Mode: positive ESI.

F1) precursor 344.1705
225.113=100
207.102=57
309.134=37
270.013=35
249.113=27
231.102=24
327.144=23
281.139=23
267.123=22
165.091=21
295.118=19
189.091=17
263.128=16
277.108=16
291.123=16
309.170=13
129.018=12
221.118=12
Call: Ion C16H26NO7+, likely [M+NH4]+ of C16H22O7; structure open. Elutes at 350 s.
Fragment ions: 327.144 = C16H23O7+ loss of NH3; 309.134 = C16H21O6+ loss of H2O + NH3; 295.118 = C15H19O6+ loss of CH7NO; 291.123 = C16H19O5+ loss of 2 H2O + NH3; 281.139 = C15H21O5+ loss of CH5NO2; 277.108 = C15H17O5+ loss of CH9NO2; 267.123 = C14H19O5+ loss of C2H7NO2; 263.128 = C15H19O4+ loss of CH7NO3; 249.113 = C14H17O4+ loss of C2H9NO3; 231.102 = C14H15O3+; 225.113 = C12H17O4+; 221.118 = C13H17O3+; 207.102 = C12H15O3+; 189.091 = C12H13O2+; 165.091 = C10H13O2+; 129.018 = C5H5O4+

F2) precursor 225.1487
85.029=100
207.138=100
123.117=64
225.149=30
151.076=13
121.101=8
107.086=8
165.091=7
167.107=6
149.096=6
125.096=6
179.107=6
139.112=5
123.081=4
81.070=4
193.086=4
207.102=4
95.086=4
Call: Ion C13H21O3+, likely [M+H]+ of C13H20O3; structure open. Elutes at 350 s.
Fragment ions: 225.149 = C13H21O3+ precursor; 207.138 = C13H19O2+ loss of H2O; 179.107 = C11H15O2+ loss of C2H6O; 167.107 = C10H15O2+ loss of C3H6O; 165.091 = C10H13O2+ loss of C3H8O; 151.076 = C9H11O2+ loss of C4H10O; 149.096 = C10H13O+ loss of C3H8O2; 139.112 = C9H15O+ loss of C4H6O2; 125.096 = C8H13O+; 123.117 = C9H15+; 123.081 = C8H11O+; 121.101 = C9H13+; 107.086 = C8H11+; 85.029 = C4H5O2+

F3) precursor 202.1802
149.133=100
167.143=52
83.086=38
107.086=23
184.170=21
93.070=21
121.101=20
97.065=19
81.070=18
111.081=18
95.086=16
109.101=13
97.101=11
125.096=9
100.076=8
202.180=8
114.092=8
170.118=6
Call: Ion formula C11H24NO2+; adduct and structure open. Elutes at 350 s.
Fragment ions: 202.180 = C11H24NO2+ precursor; 184.170 = C11H22NO+ loss of H2O; 167.143 = C11H19O+ loss of H2O + NH3; 149.133 = C11H17+ loss of 2 H2O + NH3; 125.096 = C8H13O+ loss of C3H11NO; 121.101 = C9H13+ loss of C2H11NO2; 114.092 = C6H12NO+ loss of C5H12O; 111.081 = C7H11O+ loss of C4H13NO; 109.101 = C8H13+ loss of C3H11NO2; 107.086 = C8H11+ loss of C3H13NO2; 100.076 = C5H10NO+; 97.101 = C7H13+; 97.065 = C6H9O+; 95.086 = C7H11+; 93.070 = C7H9+; 83.086 = C6H11+; 81.070 = C6H9+

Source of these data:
Source given for the study: Ocean Environmental Samples
Mass spectrometer: Q Exactive
Method: Q Exactive LC-MS
Study: 220420 PlumesBlooms EnvMetabOrbi
Repository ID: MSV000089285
